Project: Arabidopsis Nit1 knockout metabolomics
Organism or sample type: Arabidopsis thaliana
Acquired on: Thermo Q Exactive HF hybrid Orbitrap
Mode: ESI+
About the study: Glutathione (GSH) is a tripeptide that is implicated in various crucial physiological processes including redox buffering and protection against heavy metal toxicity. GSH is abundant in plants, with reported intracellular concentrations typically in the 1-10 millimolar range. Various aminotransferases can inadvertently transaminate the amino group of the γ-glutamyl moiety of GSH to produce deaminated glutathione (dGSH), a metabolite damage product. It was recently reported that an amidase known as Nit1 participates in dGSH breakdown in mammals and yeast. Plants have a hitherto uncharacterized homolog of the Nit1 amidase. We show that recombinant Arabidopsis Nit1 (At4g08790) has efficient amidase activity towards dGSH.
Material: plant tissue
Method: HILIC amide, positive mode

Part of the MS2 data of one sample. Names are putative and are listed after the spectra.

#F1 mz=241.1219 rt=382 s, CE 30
strong (>30%): 196.0640 [C6H14NO4S+ (C2H7N lost)]
weak (<5%): 213.8257
#F2 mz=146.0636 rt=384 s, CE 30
strong (>30%): 55.0547 [C4H7+ (C2H5NOS lost)] 61.0110 [C2H5S+ (C4H7NO lost)] 82.0653 [C5H8N+ (CH4OS lost)] 87.0265 [C4H7S+ (C2H5NO lost)] 98.0604 [C5H8NO+ (CH4S lost)] 101.0421 [C5H9S+ (CH3NO lost)] 146.0634 [C6H12NOS+ (precursor)]
medium (5-30%): 65.0059 [CH5OS+ (C5H7N lost)] 70.0652 [C4H8N+ (C2H4OS lost)] 72.0810 [C4H10N+ (C2H2OS lost)] 75.0262 [C3H7S+ (C3H5NO lost)] 81.0337 [C5H5O+ (CH7NS lost)] 86.0966 [C5H12N+ (COS lost)] 100.0759 [C5H10NO+ (CH2S lost)] 129.0371 [C6H9OS+ (NH3 lost)]
#F3 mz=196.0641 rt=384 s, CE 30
strong (>30%): 196.0640 [C6H14NO4S+ (precursor)]
medium (5-30%): 100.0758 [C5H10NO+ methylene-morpholinium]
weak (<5%): 70.0652 [C4H8N+] 108.0114 [C2H6NO2S+ (C4H8O2 lost)] 114.0915 [C6H12NO+ from *CCN1CCOCC1] 152.0379 [C4H10NO3S+ (C2H4O lost)]
#F4 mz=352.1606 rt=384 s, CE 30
strong (>30%): 69.0700 [C5H9+] 85.0285 [C4H5O2+] 97.0285 [C5H5O2+] 105.0183 [C3H5O4+] 127.0390 [C6H7O3+] 145.0496 [C6H9O4+] 231.0500
medium (5-30%): 69.0336 [C4H5O+] 81.0337 [C5H5O+] 86.0964 87.0078 [C3H3O3+] 99.0442 [C5H7O2+] 109.0285 [C6H5O2+] 159.0288 [C6H7O5+] 249.0607 [C9H13O8+]
weak (<5%): 55.0184 71.0494 73.0284 108.0449 115.0388 126.0548 147.0287 177.0908 189.0395 213.0391 214.1179 248.0797 284.0976
#F5 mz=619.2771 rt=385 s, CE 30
strong (>30%): 164.0707 [C9H10NO2+] 311.1392 [C18H19N2O3+] 313.1545 [C18H21N2O3+] 337.1184 [C19H17N2O4+] 339.1341 [C19H19N2O4+] 452.2182 [C25H30N3O5+] 460.1868 [C26H26N3O5+] 601.2658 [C33H37N4O7+ (H2O lost)]
medium (5-30%): 140.0707 [C7H10NO2+] 148.0760 [C9H10NO+] 166.0865 [C9H12NO2+] 176.0705 [C10H10NO2+] 271.1439 [C16H19N2O2+] 279.1116 287.1392 [C16H19N2O3+] 297.1236 [C17H17N2O3+] 309.1225 310.1324 312.1468 [C18H20N2O3+•] 338.1266 [C19H18N2O4+•] 357.1443 [C19H21N2O5+] 478.1976 [C26H28N3O6+] 480.2129 [C26H30N3O6+] 575.2874 [C32H39N4O6+ (CO2 lost)]
weak (<5%): 289.1543 [C16H21N2O3+] 313.1178 434.2070 [C25H28N3O4+] 438.2046
#F6 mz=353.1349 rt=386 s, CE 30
strong (>30%): 175.0392 [C10H7O3+] 207.0654 [C11H11O4+]
medium (5-30%): 129.0659 [C5H9N2O2+] 147.0442 [C9H7O2+]
weak (<5%): 83.0605 119.0493 [C8H7O+] 130.0500 147.0764 158.1176
#F7 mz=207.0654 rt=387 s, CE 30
strong (>30%): 119.0493 [C8H7O+ (C3H4O3 lost)] 147.0442 [C9H7O2+ (C2H4O2 lost)] 175.0392 [C10H7O3+ (CH4O lost)] 207.0656 [C11H11O4+ (precursor)]
medium (5-30%): 69.0701 91.0543 [C7H7+] 157.0399 161.0632 179.0702 [C10H11O3+ (CO lost)]
weak (<5%): 55.0546 79.0544 81.0698 97.0650 133.0683 164.0469 165.1138 192.0417
#F8 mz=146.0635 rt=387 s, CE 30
strong (>30%): 55.0546 [C4H7+ (C2H5NOS lost)] 61.0110 [C2H5S+ (C4H7NO lost)] 65.0057 [CH5OS+ (C5H7N lost)] 72.0811 [C4H10N+ (C2H2OS lost)] 82.0653 [C5H8N+ (CH4OS lost)] 87.0265 [C4H7S+ (C2H5NO lost)] 98.0600 [C5H8NO+ (CH4S lost)] 100.1121 101.0420 [C5H9S+ (CH3NO lost)] 146.0628 [C6H12NOS+ (precursor)]
medium (5-30%): 56.0496 [C3H6N+ (C3H6OS lost)] 81.0337 [C5H5O+ (CH7NS lost)] 112.1122 129.1391
#F9 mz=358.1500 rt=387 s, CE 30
strong (>30%): 99.0442 [C5H7O2+] 161.0962 [C11H13O+] 179.1069 [C11H15O2+] 207.0654 [C11H11O4+]
medium (5-30%): 70.0653 71.0493 [C4H7O+] 76.0758 105.0700 [C8H9+] 133.0645 [C9H9O+] 133.1013 [C10H13+] 151.0776 163.1120 [C11H15O+] 175.0391 [C10H7O3+] 189.0912 [C12H13O2+] 207.0989 217.1188 358.1487 [C16H24NO8+ (precursor)]
weak (<5%): 58.0655 91.0544 119.0494 123.0808 133.0318 145.1015 147.0440 [C9H7O2+] 151.0423 151.1117 163.0717 196.0970
#F10 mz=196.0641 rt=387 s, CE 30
strong (>30%): 196.0639 [C6H14NO4S+ (precursor)]
medium (5-30%): 100.0758 [C5H10NO+ methylene-morpholinium]
weak (<5%): 70.0654 [C4H8N+] 108.0112 [C2H6NO2S+ (C4H8O2 lost)] 114.0916 [C6H12NO+ from *CCN1CCOCC1] 152.0378 [C4H10NO3S+ (C2H4O lost)]
#F11 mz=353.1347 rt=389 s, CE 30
strong (>30%): 175.0391 [C10H7O3+] 207.0654 [C11H11O4+]
medium (5-30%): 99.0442 [C5H7O2+] 129.0659 [C5H9N2O2+] 147.0443 [C9H7O2+] 147.0762 [C5H11N2O3+] 161.0964 [C11H13O+]
weak (<5%): 71.0491 83.0604 105.0699 119.0494 130.0499 133.1010 158.1172 163.1114 179.1066 [C11H15O2+] 189.0914 196.0635
#F12 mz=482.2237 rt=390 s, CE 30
strong (>30%): 109.0285 [C6H5O2+] 127.0391 [C6H7O3+] 231.0503 [C9H11O7+]
medium (5-30%): 69.0337 [C4H5O+] 81.0336 [C5H5O+] 85.0286 [C4H5O2+] 87.0078 [C3H3O3+] 97.0286 [C5H5O2+] 99.0442 [C5H7O2+] 105.0184 [C3H5O4+] 159.0290 [C6H7O5+] 213.0396 [C9H9O6+] 299.0405 317.0506 335.0610
weak (<5%): 53.0390 71.0493 71.0857 119.0492 129.0184 137.0598 145.0496 [C6H9O4+] 147.0291 151.0758 179.0702 195.0282
#F13 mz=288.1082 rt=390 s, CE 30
strong (>30%): 126.0551 [C6H8NO2+]
medium (5-30%): 108.0445 [C6H6NO+]
weak (<5%): 288.1083 [C12H18NO7+ (precursor)]
#F14 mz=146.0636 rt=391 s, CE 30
strong (>30%): 55.0545 [C4H7+ (C2H5NOS lost)] 61.0110 [C2H5S+ (C4H7NO lost)] 72.0809 [C4H10N+ (C2H2OS lost)] 82.0653 [C5H8N+ (CH4OS lost)] 87.0265 [C4H7S+ (C2H5NO lost)] 98.0600 [C5H8NO+ (CH4S lost)] 101.0419 [C5H9S+ (CH3NO lost)] 146.0632 [C6H12NOS+ (precursor)]
medium (5-30%): 65.0057 [CH5OS+ (C5H7N lost)] 65.9859 75.0265 [C3H7S+ (C3H5NO lost)] 112.1122 129.0378 [C6H9OS+ (NH3 lost)]
#F15 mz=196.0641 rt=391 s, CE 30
strong (>30%): 196.0640 [C6H14NO4S+ (precursor)]
medium (5-30%): 100.0758 [C5H10NO+ methylene-morpholinium]
weak (<5%): 70.0652 [C4H8N+] 108.0115 [C2H6NO2S+ (C4H8O2 lost)] 114.0915 [C6H12NO+ from *CCN1CCOCC1] 152.0376 [C4H10NO3S+ (C2H4O lost)]
#F16 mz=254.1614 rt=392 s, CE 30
strong (>30%): 195.1131 [C10H15N2O2+ (CH5N3 lost)] 254.1613 [C11H20N5O2+ (precursor)]
medium (5-30%): 59.0607 [C2H7N2+] 194.1289 [C10H16N3O+ (CH4N2O lost)]
weak (<5%): 167.1180 [C9H15N2O+ (C2H5N3O lost)] 212.1402 237.1349 [C11H17N4O2+ (NH3 lost)]
#F17 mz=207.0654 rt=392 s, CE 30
strong (>30%): 119.0493 [C8H7O+ (C3H4O3 lost)] 147.0441 [C9H7O2+ (C2H4O2 lost)] 175.0391 [C10H7O3+ (CH4O lost)] 207.0654 [C11H11O4+ (precursor)]
medium (5-30%): 91.0543 [C7H7+] 157.0398
weak (<5%): 164.0468 179.0703 [C10H11O3+ (CO lost)]
#F18 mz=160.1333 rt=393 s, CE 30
strong (>30%): 160.1333 [C8H18NO2+ (precursor)]
medium (5-30%): 60.0811 [C3H10N+] 95.0493 96.0809 [C6H10N+ (C2H8O2 lost)] 101.0599 [C5H9O2+ (C3H9N lost)] 114.0552 114.0916 [C6H12NO+ (C2H6O lost)] 142.9962
weak (<5%): 53.0390 [C4H5+] 55.0546 [C4H7+] 61.0109 65.0058 67.0543 [C5H7+ (C3H11NO2 lost)] 69.0702 [C5H9+ (C3H9NO2 lost)] 70.0654 [C4H8N+ (C4H10O2 lost)] 77.0387 83.0492 [C5H7O+ (C3H11NO lost)] 86.0602 [C4H8NO+ (C4H10O lost)] 87.0680 100.0757 [C5H10NO+ (C3H8O lost)] 105.0449 115.0574 117.0572 128.0492 142.0866 145.0525
#F19 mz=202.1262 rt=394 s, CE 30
strong (>30%): 138.1279 [C9H16N+ from *CCCCCCCCC#N] 202.1262 [C10H20NOS+ (precursor)]
medium (5-30%): 65.0058 82.0653 [C5H8N+ from *CCCCC#N] 93.0700 [C7H9+] 96.0808 [C6H10N+ from *CCCCCC#N] 121.1013 [C9H13+ (CH7NOS lost)]
weak (<5%): 55.0545 56.0498 58.0655 67.0544 69.0700 70.0653 72.0809 79.0543 [C6H7+] 81.0700 [C6H9+] 84.0810 95.0856 [C7H11+] 97.1012 109.1013 110.0968
#F20 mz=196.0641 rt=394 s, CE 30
strong (>30%): 196.0640 [C6H14NO4S+ (precursor)]
medium (5-30%): 100.0757 [C5H10NO+ methylene-morpholinium]
weak (<5%): 70.0652 [C4H8N+] 108.0113 [C2H6NO2S+ (C4H8O2 lost)] 114.0915 [C6H12NO+ from *CCN1CCOCC1] 152.0377 [C4H10NO3S+ (C2H4O lost)]

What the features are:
F1 (241.1219): The ion is C8H21N2O4S+.
F2 (146.0636): The ion is C6H12NOS+.
F3 (196.0641): Putatively MES (C6H13NO4S, [M+H]+): O=S(=O)(O)CCN1CCOCC1 May be an in-source fragment of F1.
F4 (352.1606): Ion C14H26NO9+, likely [M+NH4]+ of C14H22O9; structure open. Confidence 0.99.
Structure candidates for C14H22O9 [M+NH4]+, most likely first: CC(C)=CCOC1OC(COC(=O)CC(=O)O)C(O)C(O)C1O (in silico): 10% | C=CC(C)(C)OC1OC(COC(=O)CC(=O)O)C(O)C(O)C1O (in silico): 4% | not listed: 86%
F5 (619.2771): Ion C33H39N4O8+, likely [M+H]+ of C33H38N4O8; structure open. Class: Tetrapyrroles and derivatives. Confidence 0.98.
Structure candidates for C33H38N4O8 [M+H]+, most likely first: C=CC1=C(C)C(Cc2[nH]c(C3c4[nH]c(CC5NC(=O)C(C)=C5CCO)c(C)c4C(=O)C3C(=O)O)c(CCC(=O)O)c2C)NC1=O (in silico): 17% | not listed: 83%
F6 (353.1349): Ion C16H21N2O7+, likely [M+H]+ of C16H20N2O7; structure open.
Structure candidates for C16H20N2O7 [M+H]+, most likely first: COc1cc(C=CC(=O)NC(CCC(N)=O)C(=O)O)cc(OC)c1O (in silico): 22% | not listed: 78%
F7 (207.0654): The ion is C11H11O4+. Confidence 1.00.
F8 (146.0635): The ion is C6H12NOS+.
F9 (358.1500): The ion is C16H24NO8+.
F10 (196.0641): MES, C6H13NO4S, [M+H]+, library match (level 2). SMILES O=S(=O)(O)CCN1CCOCC1
F11 (353.1347): Ion C16H21N2O7+, likely [M+H]+ of C16H20N2O7; structure open.
Structure candidates for C16H20N2O7 [M+H]+, most likely first: COc1cc(C=CC(=O)NC(CCC(N)=O)C(=O)O)cc(OC)c1O (in silico): 22% | not listed: 78%
F12 (482.2237): Ion C20H36NO12+, likely [M+NH4]+ of C20H32O12; structure open.
F13 (288.1082): Ion C12H18NO7+, likely [M+H]+ of C12H17NO7; structure open. Confidence 0.99.
F14 (146.0636): The ion is C6H12NOS+.
F15 (196.0641): Putatively MES (C6H13NO4S, [M+H]+): O=S(=O)(O)CCN1CCOCC1
F16 (254.1614): The ion is C11H20N5O2+.
F17 (207.0654): The ion is C11H11O4+. Confidence 1.00.
F18 (160.1333): The ion is C8H18NO2+.
F19 (202.1262): 9-methanesulfinylnonanenitrile, C10H19NOS, [M+H]+, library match (level 2). SMILES CS(=O)CCCCCCCCC#N
F20 (196.0641): MES, C6H13NO4S, [M+H]+, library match (level 2). SMILES C1CN(CCS(=O)(=O)O)CCO1
